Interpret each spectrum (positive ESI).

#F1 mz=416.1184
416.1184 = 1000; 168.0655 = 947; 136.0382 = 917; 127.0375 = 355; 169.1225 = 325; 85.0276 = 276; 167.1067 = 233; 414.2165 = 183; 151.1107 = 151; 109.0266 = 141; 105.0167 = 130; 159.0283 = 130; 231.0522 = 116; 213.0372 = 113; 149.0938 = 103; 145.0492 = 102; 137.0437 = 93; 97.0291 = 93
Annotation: Likely formula C17H21NO11 ([M+H]+, ion C17H22NO11+). Eluted at 2.5 min.
Peak formulas, by exact mass: 416.1184 = precursor; 231.0522 = C12H9NO4+•; 213.0372 = C9H9O6+; 169.1225 = C10H17O2+; 168.0655 = C8H10NO3+; 167.1067 = C10H15O2+; 159.0283 = C6H7O5+; 151.1107 = C10H15O+; 145.0492 = C6H9O4+; 136.0382 = C7H6NO2+; 127.0375 = C6H7O3+; 105.0167 = C3H5O4+; 85.0276 = C4H5O2+

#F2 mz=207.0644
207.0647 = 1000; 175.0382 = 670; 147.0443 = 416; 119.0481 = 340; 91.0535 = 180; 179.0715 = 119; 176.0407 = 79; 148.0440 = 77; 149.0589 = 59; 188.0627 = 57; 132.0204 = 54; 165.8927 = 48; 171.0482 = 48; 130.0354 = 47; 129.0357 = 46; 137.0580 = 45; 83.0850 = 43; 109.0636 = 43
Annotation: Composition C11H11O4+; not identified further. Class: Cinnamic acids and derivatives. Eluted at 3.2 min.
Peak formulas, by exact mass: 207.0647 = precursor; 175.0382 = C10H7O3+ loss of CH4O; 149.0589 = C9H9O2+ loss of C2H2O2; 147.0443 = C9H7O2+ loss of C2H4O2; 137.0580 = C8H9O2+ loss of C3H2O2; 119.0481 = C8H7O+ loss of C3H4O3; 109.0636 = C7H9O+ loss of C4H2O3; 91.0535 = C7H7+

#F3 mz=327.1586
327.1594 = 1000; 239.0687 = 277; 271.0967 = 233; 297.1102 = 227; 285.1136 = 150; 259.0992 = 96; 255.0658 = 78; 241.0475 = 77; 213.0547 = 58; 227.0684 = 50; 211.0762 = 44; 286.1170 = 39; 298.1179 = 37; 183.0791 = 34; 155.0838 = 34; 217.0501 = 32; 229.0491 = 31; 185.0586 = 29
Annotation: Likely formula C20H22O4 ([M+H]+, ion C20H23O4+). Eluted at 2.2 min.
Peak formulas, by exact mass: 327.1594 = precursor; 298.1179 = C18H18O4+•; 297.1102 = C18H17O4+ loss of C2H6; 271.0967 = C16H15O4+ loss of C4H8; 241.0475 = C14H9O4+ loss of C6H14; 239.0687 = C15H11O3+ loss of C5H12O; 229.0491 = C13H9O4+ loss of C7H14; 227.0684 = C14H11O3+; 213.0547 = C13H9O3+; 185.0586 = C12H9O2+; 183.0791 = C13H11O+; 155.0838 = C12H11+
Ranked candidates for C20H22O4 [M+H]+: Dentatin, C=CC(C)(C)c1c2c(c(OC)c3ccc(=O)oc13)C=CC(C)(C)O2, p=0.29; C=CC(C)(C)c1c(OC)c2c(c3ccc(=O)oc13)OC(C)(C)C=C2, p=0.17; other, p=0.54

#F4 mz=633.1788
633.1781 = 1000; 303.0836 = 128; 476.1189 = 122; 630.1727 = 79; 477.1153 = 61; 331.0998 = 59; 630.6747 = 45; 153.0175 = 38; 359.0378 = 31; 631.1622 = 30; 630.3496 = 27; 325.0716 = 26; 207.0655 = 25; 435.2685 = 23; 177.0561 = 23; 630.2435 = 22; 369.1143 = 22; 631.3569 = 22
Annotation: Hesperidin, COc1ccc(C2CC(=O)c3c(O)cc(OC4OC(COC5OC(C)C(O)C(O)C5O)C(O)C(O)C4O)cc3O2)cc1O or a close isomer (C28H34O15, [M+Na]+). Class: Flavonoids. Eluted at 2.7 min.
Peak formulas, by exact mass: 633.1781 = precursor; 477.1153 = C26H21O9+; 325.0716 = C9H18NaO11+; 153.0175 = C7H5O4+
Ranked candidates for C28H34O15 [M+Na]+: Hesperidin, COc1ccc(C2CC(=O)c3c(O)cc(OC4OC(COC5OC(C)C(O)C(O)C5O)C(O)C(O)C4O)cc3O2)cc1O, p=0.36; Clematin, COc1cc(C2CC(=O)c3c(O)cc(OC4OC(COC5OC(C)C(O)C(O)C5O)C(O)C(O)C4O)cc3O2)ccc1O, p=0.11; Neohesperidin, COc1ccc(C2CC(=O)c3c(O)cc(OC4OC(CO)C(O)C(O)C4OC4OC(C)C(O)C(O)C4O)cc3O2)cc1O, p=0.07; COc1cc(C2CC(=O)c3c(O)cc(OC4OC(CO)C(O)C(O)C4OC4OC(C)C(O)C(O)C4O)cc3O2)ccc1O, p=0.05; COc1ccc(C2CC(=O)c3c(O)cc(OC4OC(C(O)C5OC(C)C(O)C(O)C5O)C(O)C(O)C4O)cc3O2)cc1O, p=0.03; other, p=0.38

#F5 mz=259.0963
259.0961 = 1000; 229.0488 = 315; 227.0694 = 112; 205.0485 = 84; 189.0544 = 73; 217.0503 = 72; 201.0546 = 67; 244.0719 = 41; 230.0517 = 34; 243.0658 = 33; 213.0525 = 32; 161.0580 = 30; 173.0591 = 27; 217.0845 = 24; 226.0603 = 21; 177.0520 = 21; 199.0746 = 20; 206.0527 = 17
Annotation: Composition C15H15O4+; not identified further. Class: Coumarins and derivatives. Eluted at 2.6 min.
Peak formulas, by exact mass: 259.0961 = precursor; 244.0719 = C14H12O4+•; 229.0488 = C13H9O4+ loss of C2H6; 227.0694 = C14H11O3+ loss of CH4O; 217.0845 = C13H13O3+ loss of C2H2O; 213.0525 = C13H9O3+ loss of C2H6O; 205.0485 = C11H9O4+ loss of C4H6; 201.0546 = C12H9O3+ loss of C3H6O; 199.0746 = C13H11O2+ loss of C2H4O2; 189.0544 = C11H9O3+ loss of C4H6O; 173.0591 = C11H9O2+ loss of C4H6O2; 161.0580 = C10H9O2+ loss of C5H6O2

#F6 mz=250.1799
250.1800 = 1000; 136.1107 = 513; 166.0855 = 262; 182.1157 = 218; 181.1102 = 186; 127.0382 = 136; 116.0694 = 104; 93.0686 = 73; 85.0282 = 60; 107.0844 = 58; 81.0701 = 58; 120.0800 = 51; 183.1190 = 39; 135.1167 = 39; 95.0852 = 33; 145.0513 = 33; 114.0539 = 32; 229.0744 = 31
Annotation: Likely formula C15H23NO2 ([M+H]+, ion C15H24NO2+). Class: Carboxylic acids and derivatives. Eluted at 2.5 min.
Peak formulas, by exact mass: 250.1800 = precursor; 182.1157 = C10H16NO2+ loss of C5H8; 166.0855 = C9H12NO2+ loss of C6H12; 136.1107 = C9H14N+; 135.1167 = C10H15+; 120.0800 = C8H10N+; 116.0694 = C5H10NO2+; 114.0539 = C5H8NO2+; 107.0844 = C8H11+; 95.0852 = C7H11+; 93.0686 = C7H9+; 85.0282 = C4H5O2+; 81.0701 = C6H9+

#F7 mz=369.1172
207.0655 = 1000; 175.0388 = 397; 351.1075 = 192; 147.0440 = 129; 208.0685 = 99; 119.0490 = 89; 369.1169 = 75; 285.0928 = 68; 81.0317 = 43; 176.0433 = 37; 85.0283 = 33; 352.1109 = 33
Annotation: Composition C17H21O9+; not identified further. Class: Cinnamic acids and derivatives. Eluted at 2.7 min.
Peak formulas, by exact mass: 369.1169 = precursor; 351.1075 = C17H19O8+ loss of H2O; 207.0655 = C11H11O4+; 175.0388 = C10H7O3+; 147.0440 = C9H7O2+; 119.0490 = C8H7O+

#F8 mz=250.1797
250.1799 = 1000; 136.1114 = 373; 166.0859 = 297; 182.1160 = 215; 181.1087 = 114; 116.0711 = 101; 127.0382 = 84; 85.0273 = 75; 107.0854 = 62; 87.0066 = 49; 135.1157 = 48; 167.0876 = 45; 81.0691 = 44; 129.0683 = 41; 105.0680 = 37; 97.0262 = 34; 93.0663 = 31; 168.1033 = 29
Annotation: Likely formula C15H23NO2 ([M+H]+, ion C15H24NO2+). Class: Carboxylic acids and derivatives. Eluted at 2.5 min.
Peak formulas, by exact mass: 250.1799 = precursor; 182.1160 = C10H16NO2+ loss of C5H8; 181.1087 = C10H15NO2+•; 166.0859 = C9H12NO2+ loss of C6H12; 136.1114 = C9H14N+; 135.1157 = C10H15+; 129.0683 = C10H9+; 107.0854 = C8H11+; 85.0273 = C4H5O2+; 81.0691 = C6H9+

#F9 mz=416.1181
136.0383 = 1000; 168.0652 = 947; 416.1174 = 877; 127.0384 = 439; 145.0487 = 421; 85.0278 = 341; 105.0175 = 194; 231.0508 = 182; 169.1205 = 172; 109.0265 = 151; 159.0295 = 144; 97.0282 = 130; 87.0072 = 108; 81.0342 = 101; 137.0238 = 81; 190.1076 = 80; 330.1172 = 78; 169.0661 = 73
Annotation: Likely formula C17H21NO11 ([M+H]+, ion C17H22NO11+). Eluted at 2.5 min.
Peak formulas, by exact mass: 416.1174 = precursor; 330.1172 = C14H20NO8+ loss of C3H2O3; 231.0508 = C12H9NO4+•; 190.1076 = C8H16NO4+; 169.1205 = C10H17O2+; 168.0652 = C8H10NO3+; 145.0487 = C6H9O4+; 136.0383 = C7H6NO2+; 127.0384 = C6H7O3+; 105.0175 = C3H5O4+; 97.0282 = C5H5O2+; 87.0072 = C3H3O3+; 85.0278 = C4H5O2+

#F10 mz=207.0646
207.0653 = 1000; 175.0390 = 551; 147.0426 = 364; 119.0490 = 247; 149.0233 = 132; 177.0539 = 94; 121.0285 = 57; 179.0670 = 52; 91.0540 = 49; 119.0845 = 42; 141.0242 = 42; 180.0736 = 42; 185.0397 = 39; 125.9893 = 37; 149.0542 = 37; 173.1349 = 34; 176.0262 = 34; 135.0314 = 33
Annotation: Composition C11H11O4+; not identified further. Class: Cinnamic acids and derivatives. Eluted at 3.2 min.
Peak formulas, by exact mass: 207.0653 = precursor; 177.0539 = C10H9O3+ loss of CH2O; 175.0390 = C10H7O3+ loss of CH4O; 149.0233 = C8H5O3+ loss of C3H6O; 147.0426 = C9H7O2+ loss of C2H4O2; 121.0285 = C7H5O2+ loss of C4H6O2; 119.0845 = C9H11+ loss of C2O4; 119.0490 = C8H7O+ loss of C3H4O3; 91.0540 = C7H7+

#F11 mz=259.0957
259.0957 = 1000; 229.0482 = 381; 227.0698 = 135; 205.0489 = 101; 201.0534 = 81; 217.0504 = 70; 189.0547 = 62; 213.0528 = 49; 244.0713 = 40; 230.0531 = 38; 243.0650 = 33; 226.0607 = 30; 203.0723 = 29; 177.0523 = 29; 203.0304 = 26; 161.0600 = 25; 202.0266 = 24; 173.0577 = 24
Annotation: Composition C15H15O4+; not identified further. Class: Coumarins and derivatives. Eluted at 3.2 min.
Peak formulas, by exact mass: 259.0957 = precursor; 244.0713 = C14H12O4+•; 243.0650 = C14H11O4+ loss of CH4; 229.0482 = C13H9O4+ loss of C2H6; 227.0698 = C14H11O3+ loss of CH4O; 213.0528 = C13H9O3+ loss of C2H6O; 205.0489 = C11H9O4+ loss of C4H6; 201.0534 = C12H9O3+ loss of C3H6O; 189.0547 = C11H9O3+ loss of C4H6O; 173.0577 = C11H9O2+ loss of C4H6O2

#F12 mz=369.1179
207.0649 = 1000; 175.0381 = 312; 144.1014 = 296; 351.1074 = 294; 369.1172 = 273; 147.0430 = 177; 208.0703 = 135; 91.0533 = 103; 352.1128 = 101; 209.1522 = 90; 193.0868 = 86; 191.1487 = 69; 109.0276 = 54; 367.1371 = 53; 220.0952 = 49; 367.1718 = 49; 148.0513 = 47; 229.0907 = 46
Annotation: Composition C17H21O9+; not identified further. Eluted at 2.0 min.
Peak formulas, by exact mass: 369.1172 = precursor; 351.1074 = C17H19O8+ loss of H2O; 207.0649 = C11H11O4+; 175.0381 = C10H7O3+; 147.0430 = C9H7O2+; 109.0276 = C6H5O2+; 91.0533 = C7H7+

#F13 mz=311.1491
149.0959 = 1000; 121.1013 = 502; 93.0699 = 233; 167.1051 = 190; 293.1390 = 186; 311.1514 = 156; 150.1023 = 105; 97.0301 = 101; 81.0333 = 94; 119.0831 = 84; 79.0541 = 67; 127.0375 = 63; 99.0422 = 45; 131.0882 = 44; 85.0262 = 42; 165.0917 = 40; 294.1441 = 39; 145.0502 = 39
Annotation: Composition C16H23O6+; not identified further. Eluted at 3.1 min.
Peak formulas, by exact mass: 167.1051 = C10H15O2+; 149.0959 = C10H13O+; 127.0375 = C6H7O3+; 121.1013 = C9H13+; 93.0699 = C7H9+; 81.0333 = C5H5O+; 79.0541 = C6H7+

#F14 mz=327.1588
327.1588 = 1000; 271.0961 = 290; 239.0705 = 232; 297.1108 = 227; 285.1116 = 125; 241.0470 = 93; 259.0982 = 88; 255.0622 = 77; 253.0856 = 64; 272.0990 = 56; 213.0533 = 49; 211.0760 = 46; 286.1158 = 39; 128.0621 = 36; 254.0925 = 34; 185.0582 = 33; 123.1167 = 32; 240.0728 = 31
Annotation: Composition C20H23O4+; not identified further. Eluted at 3.2 min.
Peak formulas, by exact mass: 327.1588 = precursor; 297.1108 = C18H17O4+ loss of C2H6; 285.1116 = C17H17O4+ loss of C3H6; 271.0961 = C16H15O4+ loss of C4H8; 255.0622 = C15H11O4+ loss of C5H12; 254.0925 = C16H14O3+•; 253.0856 = C16H13O3+ loss of C4H10O; 241.0470 = C14H9O4+ loss of C6H14; 239.0705 = C15H11O3+ loss of C5H12O; 213.0533 = C13H9O3+; 185.0582 = C12H9O2+; 128.0621 = C10H8+•; 123.1167 = C9H15+

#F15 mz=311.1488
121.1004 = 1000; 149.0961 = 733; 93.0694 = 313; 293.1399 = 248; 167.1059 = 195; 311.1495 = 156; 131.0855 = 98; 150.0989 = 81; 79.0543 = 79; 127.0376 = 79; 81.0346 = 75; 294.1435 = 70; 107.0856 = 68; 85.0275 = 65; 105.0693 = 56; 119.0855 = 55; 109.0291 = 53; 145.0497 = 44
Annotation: Composition C16H23O6+; not identified further. Eluted at 3.1 min.
Peak formulas, by exact mass: 311.1495 = precursor; 167.1059 = C10H15O2+; 149.0961 = C10H13O+; 145.0497 = C6H9O4+; 131.0855 = C10H11+; 127.0376 = C6H7O3+; 121.1004 = C9H13+; 119.0855 = C9H11+; 107.0856 = C8H11+; 105.0693 = C8H9+; 93.0694 = C7H9+; 85.0275 = C4H5O2+; 79.0543 = C6H7+

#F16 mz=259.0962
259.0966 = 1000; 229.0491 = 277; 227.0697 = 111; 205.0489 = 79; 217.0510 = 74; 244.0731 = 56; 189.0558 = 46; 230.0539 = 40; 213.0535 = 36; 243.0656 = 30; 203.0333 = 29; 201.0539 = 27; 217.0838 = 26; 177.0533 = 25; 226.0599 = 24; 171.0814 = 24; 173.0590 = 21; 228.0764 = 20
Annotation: Composition C15H15O4+; not identified further. Class: Coumarins and derivatives. Eluted at 3.1 min.
Peak formulas, by exact mass: 259.0966 = precursor; 244.0731 = C14H12O4+•; 229.0491 = C13H9O4+ loss of C2H6; 227.0697 = C14H11O3+ loss of CH4O; 217.0838 = C13H13O3+ loss of C2H2O; 213.0535 = C13H9O3+ loss of C2H6O; 205.0489 = C11H9O4+ loss of C4H6; 203.0333 = C11H7O4+ loss of C4H8; 201.0539 = C12H9O3+ loss of C3H6O; 177.0533 = C10H9O3+ loss of C5H6O; 173.0590 = C11H9O2+ loss of C4H6O2

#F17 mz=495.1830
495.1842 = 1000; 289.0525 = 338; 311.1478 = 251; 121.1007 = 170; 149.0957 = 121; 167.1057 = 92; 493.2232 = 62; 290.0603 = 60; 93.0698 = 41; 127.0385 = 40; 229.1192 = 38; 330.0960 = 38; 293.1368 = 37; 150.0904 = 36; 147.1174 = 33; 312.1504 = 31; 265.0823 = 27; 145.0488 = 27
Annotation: Likely formula C22H32O11 ([M+Na]+, ion C22H32NaO11+). Eluted at 2.1 min.
Peak formulas, by exact mass: 495.1842 = precursor; 311.1478 = C16H23O6+; 293.1368 = C16H21O5+; 229.1192 = C13H18NaO2+; 167.1057 = C10H15O2+; 149.0957 = C10H13O+; 145.0488 = C6H9O4+; 127.0385 = C6H7O3+; 121.1007 = C9H13+; 93.0698 = C7H9+

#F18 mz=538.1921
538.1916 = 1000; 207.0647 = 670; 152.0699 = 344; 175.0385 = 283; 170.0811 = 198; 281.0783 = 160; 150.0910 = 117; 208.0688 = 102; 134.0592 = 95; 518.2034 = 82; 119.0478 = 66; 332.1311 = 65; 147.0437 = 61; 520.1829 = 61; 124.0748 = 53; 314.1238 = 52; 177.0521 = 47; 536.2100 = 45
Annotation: Likely formula C25H31NO12 ([M+H]+, ion C25H32NO12+). Eluted at 2.0 min.
Peak formulas, by exact mass: 538.1916 = precursor; 332.1311 = C14H22NO8+; 314.1238 = C14H20NO7+; 281.0783 = C17H13O4+; 207.0647 = C11H11O4+; 175.0385 = C10H7O3+; 170.0811 = C8H12NO3+; 152.0699 = C8H10NO2+; 150.0910 = C9H12NO+; 147.0437 = C9H7O2+; 134.0592 = C8H8NO+; 124.0748 = C7H10NO+; 119.0478 = C8H7O+
Ranked candidates for C25H31NO12 [M+H]+: COc1cc(C=CC(=O)OCC2OC(OCc3cnc(C)c(O)c3CO)C(O)C(O)C2O)cc(OC)c1O (in silico), p=0.18; other, p=0.82

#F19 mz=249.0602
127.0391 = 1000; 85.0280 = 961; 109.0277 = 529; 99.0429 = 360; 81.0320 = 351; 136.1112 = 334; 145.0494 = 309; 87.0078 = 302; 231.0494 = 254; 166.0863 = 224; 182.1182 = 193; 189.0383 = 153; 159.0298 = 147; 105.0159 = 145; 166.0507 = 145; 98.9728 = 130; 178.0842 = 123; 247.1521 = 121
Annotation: Composition C9H13O8+; not identified further. Eluted at 2.3 min.
Peak formulas, by exact mass: 231.0494 = C9H11O7+ loss of H2O; 189.0383 = C7H9O6+ loss of C2H4O2; 145.0494 = C6H9O4+; 127.0391 = C6H7O3+; 109.0277 = C6H5O2+; 99.0429 = C5H7O2+; 87.0078 = C3H3O3+; 85.0280 = C4H5O2+; 81.0320 = C5H5O+

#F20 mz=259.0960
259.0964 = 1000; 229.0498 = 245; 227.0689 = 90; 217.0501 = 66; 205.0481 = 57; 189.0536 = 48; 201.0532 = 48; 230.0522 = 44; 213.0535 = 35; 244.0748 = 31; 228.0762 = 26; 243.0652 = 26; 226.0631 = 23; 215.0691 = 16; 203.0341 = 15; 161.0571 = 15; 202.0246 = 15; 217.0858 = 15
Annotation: Composition C15H15O4+; not identified further. Class: Coumarins and derivatives. May be an in-source fragment. Eluted at 2.0 min.
Peak formulas, by exact mass: 259.0964 = precursor; 243.0652 = C14H11O4+ loss of CH4; 229.0498 = C13H9O4+ loss of C2H6; 228.0762 = C14H12O3+•; 227.0689 = C14H11O3+ loss of CH4O; 217.0858 = C13H13O3+ loss of C2H2O; 215.0691 = C13H11O3+ loss of C2H4O; 213.0535 = C13H9O3+ loss of C2H6O; 205.0481 = C11H9O4+ loss of C4H6; 203.0341 = C11H7O4+ loss of C4H8; 201.0532 = C12H9O3+ loss of C3H6O; 189.0536 = C11H9O3+ loss of C4H6O

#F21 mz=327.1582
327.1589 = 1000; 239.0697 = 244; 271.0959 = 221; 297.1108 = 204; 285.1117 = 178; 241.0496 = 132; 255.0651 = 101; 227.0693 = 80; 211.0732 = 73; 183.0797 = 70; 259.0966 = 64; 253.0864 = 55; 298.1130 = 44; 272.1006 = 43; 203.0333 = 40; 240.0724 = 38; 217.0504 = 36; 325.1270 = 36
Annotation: Likely formula C20H22O4 ([M+H]+, ion C20H23O4+). Eluted at 2.1 min.
Peak formulas, by exact mass: 327.1589 = precursor; 297.1108 = C18H17O4+ loss of C2H6; 285.1117 = C17H17O4+ loss of C3H6; 271.0959 = C16H15O4+ loss of C4H8; 259.0966 = C15H15O4+ loss of C5H8; 255.0651 = C15H11O4+ loss of C5H12; 241.0496 = C14H9O4+ loss of C6H14; 239.0697 = C15H11O3+ loss of C5H12O; 227.0693 = C14H11O3+; 211.0732 = C14H11O2+; 203.0333 = C11H7O4+; 183.0797 = C13H11O+
Ranked candidates for C20H22O4 [M+H]+: Dentatin, C=CC(C)(C)c1c2c(c(OC)c3ccc(=O)oc13)C=CC(C)(C)O2, p=0.29; C=CC(C)(C)c1c(OC)c2c(c3ccc(=O)oc13)OC(C)(C)C=C2, p=0.17; other, p=0.54

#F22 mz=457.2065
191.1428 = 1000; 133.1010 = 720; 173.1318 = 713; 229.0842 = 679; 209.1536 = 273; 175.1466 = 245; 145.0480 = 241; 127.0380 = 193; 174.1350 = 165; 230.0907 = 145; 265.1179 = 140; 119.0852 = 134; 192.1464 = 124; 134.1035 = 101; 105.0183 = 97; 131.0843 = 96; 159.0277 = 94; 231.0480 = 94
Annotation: Tentative composition C22H33O10+. Eluted at 2.7 min.
Peak formulas, by exact mass: 231.0480 = C9H11O7+; 229.0842 = C14H13O3+; 209.1536 = C13H21O2+; 191.1428 = C13H19O+; 175.1466 = C13H19+; 173.1318 = C13H17+; 159.0277 = C6H7O5+; 145.0480 = C6H9O4+; 133.1010 = C10H13+; 131.0843 = C10H11+; 127.0380 = C6H7O3+; 119.0852 = C9H11+; 105.0183 = C3H5O4+

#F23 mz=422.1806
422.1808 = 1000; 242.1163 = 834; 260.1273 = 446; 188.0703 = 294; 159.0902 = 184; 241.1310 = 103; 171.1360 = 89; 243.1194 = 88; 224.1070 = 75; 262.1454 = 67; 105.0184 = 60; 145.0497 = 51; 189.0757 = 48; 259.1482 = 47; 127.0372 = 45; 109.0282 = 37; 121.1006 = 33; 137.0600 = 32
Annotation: Likely formula C21H27NO8 ([M+H]+, ion C21H28NO8+). Class: Quinolines and derivatives. Eluted at 2.5 min.
Peak formulas, by exact mass: 422.1808 = precursor; 260.1273 = C15H18NO3+; 259.1482 = C20H19+; 242.1163 = C15H16NO2+; 241.1310 = C12H19NO4+•; 224.1070 = C15H14NO+; 188.0703 = C11H10NO2+; 171.1360 = C10H19O2+; 145.0497 = C6H9O4+; 109.0282 = C6H5O2+; 105.0184 = C3H5O4+

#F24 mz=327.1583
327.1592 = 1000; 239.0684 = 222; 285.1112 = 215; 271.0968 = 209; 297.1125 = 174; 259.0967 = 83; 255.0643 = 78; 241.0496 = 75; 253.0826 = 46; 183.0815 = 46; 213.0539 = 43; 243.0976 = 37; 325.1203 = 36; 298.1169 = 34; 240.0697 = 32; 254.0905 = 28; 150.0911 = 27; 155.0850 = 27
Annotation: Composition C20H23O4+; not identified further. Eluted at 2.1 min.
Peak formulas, by exact mass: 327.1592 = precursor; 297.1125 = C18H17O4+ loss of C2H6; 285.1112 = C17H17O4+ loss of C3H6; 271.0968 = C16H15O4+ loss of C4H8; 259.0967 = C15H15O4+ loss of C5H8; 255.0643 = C15H11O4+ loss of C5H12; 241.0496 = C14H9O4+ loss of C6H14; 239.0684 = C15H11O3+ loss of C5H12O; 213.0539 = C13H9O3+; 155.0850 = C12H11+

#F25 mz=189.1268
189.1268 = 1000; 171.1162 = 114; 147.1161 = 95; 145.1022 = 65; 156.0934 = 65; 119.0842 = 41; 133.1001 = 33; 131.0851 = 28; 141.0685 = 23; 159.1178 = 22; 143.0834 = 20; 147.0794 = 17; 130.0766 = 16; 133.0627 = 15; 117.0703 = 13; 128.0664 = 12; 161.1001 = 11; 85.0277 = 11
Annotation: Composition C13H17O+; not identified further. Eluted at 2.1 min.
Peak formulas, by exact mass: 189.1268 = precursor; 171.1162 = C13H15+ loss of H2O; 156.0934 = C12H12+•; 147.1161 = C11H15+ loss of C2H2O; 147.0794 = C10H11O+ loss of C3H6; 141.0685 = C11H9+ loss of C2H8O; 133.1001 = C10H13+ loss of C3H4O; 131.0851 = C10H11+ loss of C3H6O; 130.0766 = C10H10+•; 119.0842 = C9H11+ loss of C4H6O; 117.0703 = C9H9+ loss of C4H8O

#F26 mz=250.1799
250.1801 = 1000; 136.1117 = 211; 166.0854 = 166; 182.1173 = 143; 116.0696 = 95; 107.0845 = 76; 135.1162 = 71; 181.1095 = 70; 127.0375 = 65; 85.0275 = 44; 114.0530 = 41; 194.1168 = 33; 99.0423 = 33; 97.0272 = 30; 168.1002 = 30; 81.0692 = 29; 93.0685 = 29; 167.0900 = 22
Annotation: Likely formula C15H23NO2 ([M+H]+, ion C15H24NO2+). Class: Carboxylic acids and derivatives. Eluted at 2.6 min.
Peak formulas, by exact mass: 250.1801 = precursor; 194.1168 = C11H16NO2+ loss of C4H8; 182.1173 = C10H16NO2+ loss of C5H8; 181.1095 = C10H15NO2+•; 168.1002 = C9H14NO2+ loss of C6H10; 166.0854 = C9H12NO2+ loss of C6H12; 136.1117 = C9H14N+; 135.1162 = C10H15+; 116.0696 = C5H10NO2+; 107.0845 = C8H11+; 97.0272 = C5H5O2+; 93.0685 = C7H9+; 85.0275 = C4H5O2+; 81.0692 = C6H9+

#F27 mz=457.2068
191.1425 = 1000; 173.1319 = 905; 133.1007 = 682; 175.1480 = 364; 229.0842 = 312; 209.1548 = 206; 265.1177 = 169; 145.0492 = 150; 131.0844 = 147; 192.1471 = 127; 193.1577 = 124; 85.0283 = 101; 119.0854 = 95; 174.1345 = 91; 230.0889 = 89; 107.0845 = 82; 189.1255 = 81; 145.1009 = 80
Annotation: Tentative composition C22H33O10+. Eluted at 2.8 min.
Peak formulas, by exact mass: 229.0842 = C14H13O3+; 193.1577 = C13H21O+; 191.1425 = C13H19O+; 189.1255 = C13H17O+; 175.1480 = C13H19+; 173.1319 = C13H17+; 145.1009 = C11H13+; 145.0492 = C6H9O4+; 133.1007 = C10H13+; 131.0844 = C10H11+; 119.0854 = C9H11+; 107.0845 = C8H11+; 85.0283 = C4H5O2+

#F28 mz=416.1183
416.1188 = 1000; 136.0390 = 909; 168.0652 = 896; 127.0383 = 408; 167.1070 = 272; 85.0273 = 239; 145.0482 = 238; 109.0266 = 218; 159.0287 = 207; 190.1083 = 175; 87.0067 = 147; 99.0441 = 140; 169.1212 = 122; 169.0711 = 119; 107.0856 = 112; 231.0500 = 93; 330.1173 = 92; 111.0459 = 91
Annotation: Likely formula C17H21NO11 ([M+H]+, ion C17H22NO11+). Eluted at 2.5 min.
Peak formulas, by exact mass: 416.1188 = precursor; 330.1173 = C14H20NO8+ loss of C3H2O3; 231.0500 = C9H11O7+; 169.1212 = C10H17O2+; 168.0652 = C8H10NO3+; 159.0287 = C6H7O5+; 145.0482 = C6H9O4+; 136.0390 = C7H6NO2+; 127.0383 = C6H7O3+; 107.0856 = C8H11+; 99.0441 = C5H7O2+; 87.0067 = C3H3O3+; 85.0273 = C4H5O2+

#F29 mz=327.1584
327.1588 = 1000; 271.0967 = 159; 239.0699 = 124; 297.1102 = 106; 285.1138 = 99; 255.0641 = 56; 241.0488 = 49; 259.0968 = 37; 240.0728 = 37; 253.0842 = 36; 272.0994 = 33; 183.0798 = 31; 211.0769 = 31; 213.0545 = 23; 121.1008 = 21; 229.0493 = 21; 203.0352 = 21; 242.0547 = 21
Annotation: Likely formula C20H22O4 ([M+H]+, ion C20H23O4+). Eluted at 3.2 min.
Peak formulas, by exact mass: 327.1588 = precursor; 297.1102 = C18H17O4+ loss of C2H6; 271.0967 = C16H15O4+ loss of C4H8; 259.0968 = C15H15O4+ loss of C5H8; 255.0641 = C15H11O4+ loss of C5H12; 253.0842 = C16H13O3+ loss of C4H10O; 241.0488 = C14H9O4+ loss of C6H14; 239.0699 = C15H11O3+ loss of C5H12O; 229.0493 = C13H9O4+ loss of C7H14; 213.0545 = C13H9O3+; 183.0798 = C13H11O+; 121.1008 = C9H13+
Ranked candidates for C20H22O4 [M+H]+: Dentatin, C=CC(C)(C)c1c2c(c(OC)c3ccc(=O)oc13)C=CC(C)(C)O2, p=0.29; C=CC(C)(C)c1c(OC)c2c(c3ccc(=O)oc13)OC(C)(C)C=C2, p=0.17; other, p=0.54

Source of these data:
Organism or sample type: Citrus sinensis
Instrument: maXis 4G
Preparation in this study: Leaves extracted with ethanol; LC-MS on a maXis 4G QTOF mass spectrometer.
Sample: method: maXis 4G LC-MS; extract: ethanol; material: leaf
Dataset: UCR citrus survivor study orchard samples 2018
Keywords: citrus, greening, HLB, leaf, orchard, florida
